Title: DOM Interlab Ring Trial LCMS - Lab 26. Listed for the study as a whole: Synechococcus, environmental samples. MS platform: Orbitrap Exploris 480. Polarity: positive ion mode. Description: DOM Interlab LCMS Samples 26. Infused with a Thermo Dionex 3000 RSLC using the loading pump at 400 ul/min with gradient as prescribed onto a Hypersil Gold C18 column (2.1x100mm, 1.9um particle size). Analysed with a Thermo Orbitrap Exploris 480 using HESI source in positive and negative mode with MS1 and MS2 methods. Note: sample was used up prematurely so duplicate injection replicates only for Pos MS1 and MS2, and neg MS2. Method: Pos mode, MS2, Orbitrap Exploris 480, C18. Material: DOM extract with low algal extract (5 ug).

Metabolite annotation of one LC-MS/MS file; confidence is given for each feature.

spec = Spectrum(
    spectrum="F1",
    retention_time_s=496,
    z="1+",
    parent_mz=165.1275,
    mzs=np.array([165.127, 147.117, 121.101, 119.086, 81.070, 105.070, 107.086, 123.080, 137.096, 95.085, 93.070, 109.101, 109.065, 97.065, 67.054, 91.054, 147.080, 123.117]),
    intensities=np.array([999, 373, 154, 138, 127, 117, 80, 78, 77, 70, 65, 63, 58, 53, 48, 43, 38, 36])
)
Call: The ion is C11H17O+. Likely class: Organooxygen compounds. Confidence 1.00.
Peak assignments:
  67.054 C5H7+
  81.070 C6H9+
  91.054 C7H7+
  93.070 C7H9+
  95.085 C7H11+
  97.065 C6H9O+
  105.070 C8H9+
  107.086 C8H11+
  109.065 C7H9O+
  109.101 C8H13+
  119.086 C9H11+
  121.101 C9H13+
  123.117 C9H15+
  137.096 C9H13O+
  147.117 C11H15+
  165.127 C11H17O+ precursor

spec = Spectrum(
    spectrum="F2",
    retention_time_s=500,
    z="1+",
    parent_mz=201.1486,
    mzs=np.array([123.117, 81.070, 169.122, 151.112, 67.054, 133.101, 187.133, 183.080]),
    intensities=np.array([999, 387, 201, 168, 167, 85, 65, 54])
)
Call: C11H21O3+; most likely C11H20O3 as [M+H]+. No structure assigned. Confidence 0.95.
Peak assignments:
  67.054 C5H7+
  81.070 C6H9+
  123.117 C9H15+
  133.101 C10H13+
  151.112 C10H15O+
  169.122 C10H17O2+
  187.133 C10H19O3+

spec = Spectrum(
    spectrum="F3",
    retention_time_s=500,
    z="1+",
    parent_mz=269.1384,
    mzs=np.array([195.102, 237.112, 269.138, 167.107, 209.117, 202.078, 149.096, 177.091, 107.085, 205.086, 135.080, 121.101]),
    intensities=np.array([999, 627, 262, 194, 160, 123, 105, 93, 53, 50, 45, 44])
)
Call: The ion is C14H21O5+. Confidence 1.00.
Peak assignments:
  107.085 C8H11+
  121.101 C9H13+
  135.080 C9H11O+
  149.096 C10H13O+
  167.107 C10H15O2+
  177.091 C11H13O2+
  195.102 C11H15O3+
  205.086 C12H13O3+
  209.117 C12H17O3+
  237.112 C13H17O4+
  269.138 C14H21O5+ precursor

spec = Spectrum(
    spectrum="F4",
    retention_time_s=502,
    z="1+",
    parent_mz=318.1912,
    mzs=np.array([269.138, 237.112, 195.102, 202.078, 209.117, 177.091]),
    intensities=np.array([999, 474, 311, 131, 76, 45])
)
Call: C15H28NO6+; most likely C15H24O6 as [M+NH4]+. No structure assigned. Confidence 0.98.
Peak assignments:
  209.117 C12H17O3+
  237.112 C13H17O4+
  269.138 C14H21O5+

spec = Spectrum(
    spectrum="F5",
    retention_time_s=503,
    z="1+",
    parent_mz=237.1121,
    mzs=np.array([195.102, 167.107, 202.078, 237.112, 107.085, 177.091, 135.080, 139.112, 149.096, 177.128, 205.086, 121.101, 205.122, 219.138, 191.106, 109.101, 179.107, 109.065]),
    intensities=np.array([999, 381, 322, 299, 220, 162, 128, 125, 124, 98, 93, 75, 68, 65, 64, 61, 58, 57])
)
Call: The ion is C13H17O4+. Confidence 0.99. Possibly an in-source product of F3.
Peak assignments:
  107.085 C8H11+
  109.065 C7H9O+
  109.101 C8H13+
  121.101 C9H13+
  135.080 C9H11O+
  139.112 C9H15O+
  149.096 C10H13O+
  167.107 C10H15O2+
  177.091 C11H13O2+
  179.107 C11H15O2+
  191.106 C12H15O2+
  195.102 C11H15O3+
  205.086 C12H13O3+
  237.112 C13H17O4+ precursor

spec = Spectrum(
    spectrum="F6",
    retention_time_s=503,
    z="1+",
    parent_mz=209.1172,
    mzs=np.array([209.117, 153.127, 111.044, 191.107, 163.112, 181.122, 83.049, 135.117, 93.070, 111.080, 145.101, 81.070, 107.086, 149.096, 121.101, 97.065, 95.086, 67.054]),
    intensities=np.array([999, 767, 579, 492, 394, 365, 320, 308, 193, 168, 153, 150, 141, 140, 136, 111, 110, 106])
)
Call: The ion is C12H17O3+. Confidence 1.00.
Peak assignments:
  67.054 C5H7+
  81.070 C6H9+
  83.049 C5H7O+
  93.070 C7H9+
  95.086 C7H11+
  97.065 C6H9O+
  107.086 C8H11+
  111.044 C6H7O2+
  111.080 C7H11O+
  121.101 C9H13+
  135.117 C10H15+
  145.101 C11H13+
  149.096 C10H13O+
  153.127 C10H17O+
  163.112 C11H15O+
  181.122 C11H17O2+
  191.107 C12H15O2+
  209.117 C12H17O3+ precursor

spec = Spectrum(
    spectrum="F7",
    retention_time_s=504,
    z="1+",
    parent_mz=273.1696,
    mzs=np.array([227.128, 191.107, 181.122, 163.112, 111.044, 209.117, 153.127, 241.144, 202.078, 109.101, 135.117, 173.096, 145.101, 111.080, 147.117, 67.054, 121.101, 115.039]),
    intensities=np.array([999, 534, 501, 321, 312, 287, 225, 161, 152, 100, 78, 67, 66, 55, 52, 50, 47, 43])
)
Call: C14H25O5+; most likely C14H24O5 as [M+H]+. No structure assigned. Confidence 0.99.
Peak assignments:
  67.054 C5H7+
  109.101 C8H13+
  111.044 C6H7O2+
  111.080 C7H11O+
  115.039 C5H7O3+
  121.101 C9H13+
  135.117 C10H15+
  145.101 C11H13+
  147.117 C11H15+
  153.127 C10H17O+
  163.112 C11H15O+
  173.096 C12H13O+
  181.122 C11H17O2+
  191.107 C12H15O2+
  209.117 C12H17O3+
  227.128 C12H19O4+
  241.144 C13H21O4+

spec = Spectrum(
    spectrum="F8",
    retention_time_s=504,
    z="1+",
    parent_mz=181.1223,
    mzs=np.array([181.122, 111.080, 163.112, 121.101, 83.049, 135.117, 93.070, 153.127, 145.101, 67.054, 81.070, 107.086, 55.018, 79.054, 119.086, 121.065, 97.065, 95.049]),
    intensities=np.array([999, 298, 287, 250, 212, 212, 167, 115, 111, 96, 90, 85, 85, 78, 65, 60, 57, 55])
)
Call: The ion is C11H17O2+. Confidence 1.00. Possibly an in-source product of F6.
Peak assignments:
  55.018 C3H3O+
  67.054 C5H7+
  79.054 C6H7+
  81.070 C6H9+
  83.049 C5H7O+
  93.070 C7H9+
  95.049 C6H7O+
  97.065 C6H9O+
  107.086 C8H11+
  111.080 C7H11O+
  119.086 C9H11+
  121.065 C8H9O+
  121.101 C9H13+
  135.117 C10H15+
  145.101 C11H13+
  153.127 C10H17O+
  163.112 C11H15O+
  181.122 C11H17O2+ precursor

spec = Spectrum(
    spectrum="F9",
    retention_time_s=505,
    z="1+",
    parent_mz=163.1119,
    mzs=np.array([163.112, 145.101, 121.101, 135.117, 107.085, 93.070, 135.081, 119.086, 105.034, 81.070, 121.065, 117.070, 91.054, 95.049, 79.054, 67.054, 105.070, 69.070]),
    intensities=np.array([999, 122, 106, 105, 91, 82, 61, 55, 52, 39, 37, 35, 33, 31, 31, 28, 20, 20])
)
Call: Level 3: related to the [M+H-H2O]+ ion of 3-(2-methylpropyl)-3a,4,5,6-tetrahydro-2-benzofuran-1(3h)-one, CC(C)CC1OC(=O)C2=CCCCC21, with -CH2 (-14.0157 Da). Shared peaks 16, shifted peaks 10. That gives C11H15O+. Treat the relationship as a lead only. Co-elutes with F6, which gives this ion as a fragment: possibly formed in the source.
Peak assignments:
  67.054 C5H7+
  69.070 C5H9+
  79.054 C6H7+
  81.070 C6H9+
  91.054 C7H7+
  93.070 C7H9+
  95.049 C6H7O+
  105.070 C8H9+
  107.085 C8H11+
  117.070 C9H9+
  119.086 C9H11+
  121.065 C8H9O+
  121.101 C9H13+
  135.081 C9H11O+
  135.117 C10H15+
  145.101 C11H13+
  163.112 C11H15O+ precursor

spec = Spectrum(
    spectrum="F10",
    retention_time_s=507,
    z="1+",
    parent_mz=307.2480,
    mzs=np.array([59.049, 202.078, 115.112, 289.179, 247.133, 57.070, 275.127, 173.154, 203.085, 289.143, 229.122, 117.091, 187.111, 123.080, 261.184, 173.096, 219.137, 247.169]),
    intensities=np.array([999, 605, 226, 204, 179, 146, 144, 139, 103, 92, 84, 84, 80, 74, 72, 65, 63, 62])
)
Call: C16H35O5+; most likely C16H34O5 as [M+H]+. No structure assigned. Likely class: Organooxygen compounds. Confidence 0.95.
Peak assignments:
  57.070 C4H9+
  59.049 C3H7O+
  115.112 C7H15O+
  117.091 C6H13O2+
  173.154 C10H21O2+
Structure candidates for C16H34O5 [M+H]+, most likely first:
  3-[3-[3-(3-butoxypropoxy)propoxy]propoxy]propan-1-ol, CCCCOCCCOCCCOCCCOCCCO 22%
  CCCCOCC(C)OCC(C)OCC(C)OCC(C)O 13%
  other 65%

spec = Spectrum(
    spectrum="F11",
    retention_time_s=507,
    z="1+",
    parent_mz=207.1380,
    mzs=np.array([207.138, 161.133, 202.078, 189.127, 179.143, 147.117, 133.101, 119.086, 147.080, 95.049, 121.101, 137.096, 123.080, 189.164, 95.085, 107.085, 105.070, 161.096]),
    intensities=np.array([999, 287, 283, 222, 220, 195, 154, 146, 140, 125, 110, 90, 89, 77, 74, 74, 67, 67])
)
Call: The ion is C13H19O2+. Confidence 1.00.
Peak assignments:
  95.049 C6H7O+
  95.085 C7H11+
  105.070 C8H9+
  107.085 C8H11+
  119.086 C9H11+
  121.101 C9H13+
  133.101 C10H13+
  137.096 C9H13O+
  147.080 C10H11O+
  147.117 C11H15+
  161.096 C11H13O+
  161.133 C12H17+
  179.143 C12H19O+
  189.127 C13H17O+
  207.138 C13H19O2+ precursor

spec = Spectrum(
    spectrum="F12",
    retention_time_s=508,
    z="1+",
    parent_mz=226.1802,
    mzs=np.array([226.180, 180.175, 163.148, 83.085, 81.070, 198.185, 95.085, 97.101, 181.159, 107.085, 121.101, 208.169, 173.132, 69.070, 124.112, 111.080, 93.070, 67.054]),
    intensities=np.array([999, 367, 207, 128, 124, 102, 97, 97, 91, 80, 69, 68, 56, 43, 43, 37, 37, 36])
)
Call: The ion is C13H24NO2+. Confidence 1.00.
Peak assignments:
  67.054 C5H7+
  69.070 C5H9+
  81.070 C6H9+
  83.085 C6H11+
  93.070 C7H9+
  95.085 C7H11+
  97.101 C7H13+
  107.085 C8H11+
  111.080 C7H11O+
  121.101 C9H13+
  124.112 C8H14N+
  163.148 C12H19+
  173.132 C13H17+
  180.175 C12H22N+
  181.159 C12H21O+
  198.185 C12H24NO+
  208.169 C13H22NO+
  226.180 C13H24NO2+ precursor

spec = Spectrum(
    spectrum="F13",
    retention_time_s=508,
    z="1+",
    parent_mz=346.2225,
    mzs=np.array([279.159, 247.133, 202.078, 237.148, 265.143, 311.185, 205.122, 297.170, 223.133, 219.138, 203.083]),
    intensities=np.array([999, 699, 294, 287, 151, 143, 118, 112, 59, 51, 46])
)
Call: C17H32NO6+; most likely C17H28O6 as [M+NH4]+. No structure assigned. Confidence 0.98.
Peak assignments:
  219.138 C14H19O2+
  237.148 C14H21O3+
  247.133 C15H19O3+
  265.143 C15H21O4+
  279.159 C16H23O4+
  297.170 C16H25O5+
  311.185 C17H27O5+

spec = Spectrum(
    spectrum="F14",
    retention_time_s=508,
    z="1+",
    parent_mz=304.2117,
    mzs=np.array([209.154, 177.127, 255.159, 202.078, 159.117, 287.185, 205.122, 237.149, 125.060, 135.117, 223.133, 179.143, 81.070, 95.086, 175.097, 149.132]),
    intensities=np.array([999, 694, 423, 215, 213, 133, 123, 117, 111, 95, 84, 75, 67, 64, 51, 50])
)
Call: C15H30NO5+; most likely C15H26O5 as [M+NH4]+. No structure assigned. Confidence 0.99.
Peak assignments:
  81.070 C6H9+
  95.086 C7H11+
  125.060 C7H9O2+
  135.117 C10H15+
  149.132 C11H17+
  159.117 C12H15+
  175.097 C8H15O4+
  177.127 C12H17O+
  179.143 C12H19O+
  205.122 C13H17O2+
  209.154 C13H21O2+
  223.133 C13H19O3+
  237.149 C14H21O3+
  255.159 C14H23O4+
  287.185 C15H27O5+

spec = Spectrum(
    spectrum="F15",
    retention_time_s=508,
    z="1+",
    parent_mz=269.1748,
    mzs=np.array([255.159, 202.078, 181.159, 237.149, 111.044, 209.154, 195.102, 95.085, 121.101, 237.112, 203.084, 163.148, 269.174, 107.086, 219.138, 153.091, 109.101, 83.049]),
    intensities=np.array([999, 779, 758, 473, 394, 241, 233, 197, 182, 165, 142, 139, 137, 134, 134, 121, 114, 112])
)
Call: The ion is C15H25O4+. Confidence 1.00.
Peak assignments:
  83.049 C5H7O+
  95.085 C7H11+
  107.086 C8H11+
  109.101 C8H13+
  111.044 C6H7O2+
  121.101 C9H13+
  153.091 C9H13O2+
  163.148 C12H19+
  181.159 C12H21O+
  195.102 C11H15O3+
  209.154 C13H21O2+
  219.138 C14H19O2+
  237.149 C14H21O3+
  255.159 C14H23O4+
  269.174 C15H25O4+ precursor

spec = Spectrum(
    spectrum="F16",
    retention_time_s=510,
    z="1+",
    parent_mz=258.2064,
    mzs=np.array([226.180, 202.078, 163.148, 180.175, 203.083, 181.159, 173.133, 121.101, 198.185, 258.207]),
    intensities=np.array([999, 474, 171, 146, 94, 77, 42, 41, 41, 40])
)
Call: C14H28NO3+; most likely C14H27NO3 as [M+H]+. No structure assigned. Likely class: Fatty Acyls. Confidence 0.95.
Peak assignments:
  121.101 C9H13+
  163.148 C12H19+
  173.133 C13H17+
  180.175 C12H22N+
  181.159 C12H21O+
  198.185 C12H24NO+
  226.180 C13H24NO2+
  258.207 C14H28NO3+ precursor
Structure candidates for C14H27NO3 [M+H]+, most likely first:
  COC(=O)CCCCCCCCCCCC(N)=O (in silico) 9%
  14-amino-14-oxotetradecanoic acid, NC(=O)CCCCCCCCCCCCC(=O)O (in silico) 3%
  other 88%

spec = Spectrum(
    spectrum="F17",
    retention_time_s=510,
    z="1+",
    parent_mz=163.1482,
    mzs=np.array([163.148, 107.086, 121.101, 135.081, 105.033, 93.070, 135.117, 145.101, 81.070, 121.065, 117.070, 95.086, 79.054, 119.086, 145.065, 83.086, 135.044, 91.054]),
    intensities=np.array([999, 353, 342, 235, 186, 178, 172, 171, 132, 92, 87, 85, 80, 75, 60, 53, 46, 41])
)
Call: The ion is C12H19+. Possibly formed in the source. Confidence 1.00.
Peak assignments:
  79.054 C6H7+
  81.070 C6H9+
  83.086 C6H11+
  91.054 C7H7+
  93.070 C7H9+
  95.086 C7H11+
  107.086 C8H11+
  119.086 C9H11+
  121.101 C9H13+
  135.117 C10H15+
  163.148 C12H19+ precursor

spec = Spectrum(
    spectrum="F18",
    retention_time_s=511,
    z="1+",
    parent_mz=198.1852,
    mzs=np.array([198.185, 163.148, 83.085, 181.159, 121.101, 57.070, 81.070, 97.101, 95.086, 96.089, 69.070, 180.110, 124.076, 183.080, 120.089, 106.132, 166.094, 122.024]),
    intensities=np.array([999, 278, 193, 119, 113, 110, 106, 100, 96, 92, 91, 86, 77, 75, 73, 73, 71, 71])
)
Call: The ion is C12H24NO+. Confidence 0.93.
Peak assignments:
  57.070 C4H9+
  69.070 C5H9+
  81.070 C6H9+
  83.085 C6H11+
  95.086 C7H11+
  97.101 C7H13+
  121.101 C9H13+
  163.148 C12H19+
  181.159 C12H21O+
  198.185 C12H24NO+ precursor

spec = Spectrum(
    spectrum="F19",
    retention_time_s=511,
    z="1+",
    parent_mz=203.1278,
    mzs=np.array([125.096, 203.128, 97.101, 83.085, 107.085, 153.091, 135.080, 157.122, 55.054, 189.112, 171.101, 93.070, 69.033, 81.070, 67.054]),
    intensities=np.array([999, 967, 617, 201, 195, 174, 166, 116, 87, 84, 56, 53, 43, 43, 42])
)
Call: The ion is C10H19O4+. Possibly formed in the source. Confidence 1.00.
Peak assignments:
  55.054 C4H7+
  67.054 C5H7+
  69.033 C4H5O+
  81.070 C6H9+
  83.085 C6H11+
  93.070 C7H9+
  97.101 C7H13+
  107.085 C8H11+
  125.096 C8H13O+
  135.080 C9H11O+
  153.091 C9H13O2+
  157.122 C9H17O2+
  171.101 C9H15O3+
  189.112 C9H17O4+
  203.128 C10H19O4+ precursor

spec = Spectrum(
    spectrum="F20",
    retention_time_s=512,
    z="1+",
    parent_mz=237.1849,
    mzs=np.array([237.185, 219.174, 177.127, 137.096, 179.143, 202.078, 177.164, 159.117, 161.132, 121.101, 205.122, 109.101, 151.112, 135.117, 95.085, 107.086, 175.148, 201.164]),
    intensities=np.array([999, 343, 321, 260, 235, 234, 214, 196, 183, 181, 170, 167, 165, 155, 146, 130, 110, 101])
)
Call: The ion is C15H25O2+. Likely class: Prenol lipids. Confidence 1.00.
Peak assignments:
  95.085 C7H11+
  107.086 C8H11+
  109.101 C8H13+
  121.101 C9H13+
  135.117 C10H15+
  137.096 C9H13O+
  151.112 C10H15O+
  159.117 C12H15+
  161.132 C12H17+
  175.148 C13H19+
  177.127 C12H17O+
  177.164 C13H21+
  179.143 C12H19O+
  201.164 C15H21+
  219.174 C15H23O+
  237.185 C15H25O2+ precursor

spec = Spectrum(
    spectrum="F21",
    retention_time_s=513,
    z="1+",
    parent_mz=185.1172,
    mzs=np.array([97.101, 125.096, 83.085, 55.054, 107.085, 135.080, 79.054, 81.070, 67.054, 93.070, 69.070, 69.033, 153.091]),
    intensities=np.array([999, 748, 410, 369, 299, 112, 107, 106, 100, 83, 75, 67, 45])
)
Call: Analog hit: Azelaic acid | O=C(O)CCCCCCCC(=O)O | [M+H-H2O]+ | delta +14.0157 | +CH2. 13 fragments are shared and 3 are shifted. That gives C10H17O3+. Reads as one more CH2 (methylated form or homolog). Treat the relationship as a lead only.
Peak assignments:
  55.054 C4H7+
  67.054 C5H7+
  69.033 C4H5O+
  69.070 C5H9+
  79.054 C6H7+
  81.070 C6H9+
  83.085 C6H11+
  93.070 C7H9+
  97.101 C7H13+
  107.085 C8H11+
  125.096 C8H13O+
  135.080 C9H11O+

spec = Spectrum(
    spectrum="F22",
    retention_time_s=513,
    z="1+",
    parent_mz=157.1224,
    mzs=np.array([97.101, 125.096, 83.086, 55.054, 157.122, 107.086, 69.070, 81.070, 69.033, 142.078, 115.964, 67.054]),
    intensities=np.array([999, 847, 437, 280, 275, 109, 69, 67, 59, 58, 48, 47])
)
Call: The ion is C9H17O2+. Confidence 1.00.
Peak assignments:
  55.054 C4H7+
  67.054 C5H7+
  69.033 C4H5O+
  69.070 C5H9+
  81.070 C6H9+
  83.086 C6H11+
  97.101 C7H13+
  107.086 C8H11+
  125.096 C8H13O+
  157.122 C9H17O2+ precursor

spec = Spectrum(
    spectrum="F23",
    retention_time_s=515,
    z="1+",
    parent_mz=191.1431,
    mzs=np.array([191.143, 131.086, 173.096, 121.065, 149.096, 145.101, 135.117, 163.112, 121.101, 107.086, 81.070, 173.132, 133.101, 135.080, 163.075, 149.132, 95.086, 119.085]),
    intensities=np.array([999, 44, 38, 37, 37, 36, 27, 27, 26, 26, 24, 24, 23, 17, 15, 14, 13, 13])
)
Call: The ion is C13H19O+. Confidence 1.00.
Peak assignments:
  81.070 C6H9+
  95.086 C7H11+
  107.086 C8H11+
  119.085 C9H11+
  121.065 C8H9O+
  121.101 C9H13+
  131.086 C10H11+
  133.101 C10H13+
  135.080 C9H11O+
  135.117 C10H15+
  145.101 C11H13+
  149.096 C10H13O+
  149.132 C11H17+
  163.112 C11H15O+
  173.132 C13H17+
  191.143 C13H19O+ precursor

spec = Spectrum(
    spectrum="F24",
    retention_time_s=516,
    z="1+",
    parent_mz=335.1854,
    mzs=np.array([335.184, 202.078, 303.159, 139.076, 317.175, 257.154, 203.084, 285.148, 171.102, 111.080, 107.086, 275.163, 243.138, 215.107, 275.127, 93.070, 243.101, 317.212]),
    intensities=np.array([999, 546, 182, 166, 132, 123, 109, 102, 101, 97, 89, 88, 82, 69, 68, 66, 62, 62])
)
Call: The ion is C19H27O5+. Confidence 0.99.
Peak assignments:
  93.070 C7H9+
  107.086 C8H11+
  111.080 C7H11O+
  139.076 C8H11O2+
  171.102 C9H15O3+
  215.107 C14H15O2+
  243.138 C16H19O2+
  257.154 C17H21O2+
  275.127 C16H19O4+
  275.163 C17H23O3+
  285.148 C18H21O3+
  303.159 C18H23O4+
  317.175 C19H25O4+
  335.184 C19H27O5+ precursor

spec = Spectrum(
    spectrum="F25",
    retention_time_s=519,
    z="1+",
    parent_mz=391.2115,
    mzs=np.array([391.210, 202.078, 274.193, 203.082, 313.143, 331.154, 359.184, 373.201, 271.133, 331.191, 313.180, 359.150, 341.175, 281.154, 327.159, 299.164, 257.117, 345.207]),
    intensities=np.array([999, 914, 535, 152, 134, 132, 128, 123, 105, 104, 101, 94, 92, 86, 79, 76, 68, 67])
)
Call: The ion is C22H31O6+. Confidence 0.98.
Peak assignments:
  257.117 C16H17O3+
  271.133 C17H19O3+
  274.193 C18H26O2+•
  281.154 C19H21O2+
  299.164 C19H23O3+
  313.143 C19H21O4+
  313.180 C20H25O3+
  327.159 C20H23O4+
  331.154 C19H23O5+
  331.191 C20H27O4+
  341.175 C21H25O4+
  345.207 C21H29O4+
  373.201 C22H29O5+
  391.210 C22H31O6+ precursor

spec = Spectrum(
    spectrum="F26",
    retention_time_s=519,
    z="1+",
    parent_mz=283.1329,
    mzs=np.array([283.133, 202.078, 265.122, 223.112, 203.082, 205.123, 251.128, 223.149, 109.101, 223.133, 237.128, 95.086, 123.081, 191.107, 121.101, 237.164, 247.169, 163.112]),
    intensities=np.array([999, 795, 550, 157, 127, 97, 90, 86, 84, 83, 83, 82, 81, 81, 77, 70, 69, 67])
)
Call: The ion is C18H19O3+. Confidence 0.99.
Peak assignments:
  95.086 C7H11+
  109.101 C8H13+
  121.101 C9H13+
  163.112 C11H15O+
  191.107 C12H15O2+
  223.112 C16H15O+
  237.128 C17H17O+
  265.122 C18H17O2+
  283.133 C18H19O3+ precursor

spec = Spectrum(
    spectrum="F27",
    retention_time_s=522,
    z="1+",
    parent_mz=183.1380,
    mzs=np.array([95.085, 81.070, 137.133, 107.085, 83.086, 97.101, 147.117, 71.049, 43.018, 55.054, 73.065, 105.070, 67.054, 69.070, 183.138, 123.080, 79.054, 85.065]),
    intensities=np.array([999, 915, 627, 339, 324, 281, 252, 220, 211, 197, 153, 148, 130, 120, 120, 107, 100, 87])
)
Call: The ion is C11H19O2+. Confidence 1.00.
Peak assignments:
  43.018 C2H3O+
  55.054 C4H7+
  67.054 C5H7+
  69.070 C5H9+
  71.049 C4H7O+
  73.065 C4H9O+
  79.054 C6H7+
  81.070 C6H9+
  83.086 C6H11+
  85.065 C5H9O+
  95.085 C7H11+
  97.101 C7H13+
  105.070 C8H9+
  107.085 C8H11+
  137.133 C10H17+
  147.117 C11H15+
  183.138 C11H19O2+ precursor

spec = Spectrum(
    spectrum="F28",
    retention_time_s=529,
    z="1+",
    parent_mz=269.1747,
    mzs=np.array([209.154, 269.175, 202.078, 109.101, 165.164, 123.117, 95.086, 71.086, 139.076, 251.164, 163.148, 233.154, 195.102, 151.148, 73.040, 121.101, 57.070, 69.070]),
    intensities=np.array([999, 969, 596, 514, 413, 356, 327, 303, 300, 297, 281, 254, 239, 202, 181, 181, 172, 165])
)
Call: The ion is C15H25O4+. Confidence 1.00.
Peak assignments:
  57.070 C4H9+
  69.070 C5H9+
  71.086 C5H11+
  95.086 C7H11+
  109.101 C8H13+
  121.101 C9H13+
  123.117 C9H15+
  139.076 C8H11O2+
  151.148 C11H19+
  163.148 C12H19+
  165.164 C12H21+
  195.102 C11H15O3+
  209.154 C13H21O2+
  233.154 C15H21O2+
  251.164 C15H23O3+
  269.175 C15H25O4+ precursor

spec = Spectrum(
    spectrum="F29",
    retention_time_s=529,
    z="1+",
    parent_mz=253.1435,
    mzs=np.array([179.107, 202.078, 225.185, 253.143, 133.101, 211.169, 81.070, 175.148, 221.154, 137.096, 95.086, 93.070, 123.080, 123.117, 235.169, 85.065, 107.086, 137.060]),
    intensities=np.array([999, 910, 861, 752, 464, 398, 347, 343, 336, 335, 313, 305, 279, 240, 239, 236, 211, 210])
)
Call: C14H21O4+; most likely C14H20O4 as [M+H]+. No structure assigned. Confidence 0.92.
Peak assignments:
  81.070 C6H9+
  85.065 C5H9O+
  93.070 C7H9+
  95.086 C7H11+
  107.086 C8H11+
  123.117 C9H15+
  133.101 C10H13+
  137.060 C8H9O2+
  137.096 C9H13O+
  175.148 C13H19+
  179.107 C11H15O2+
  253.143 C14H21O4+ precursor
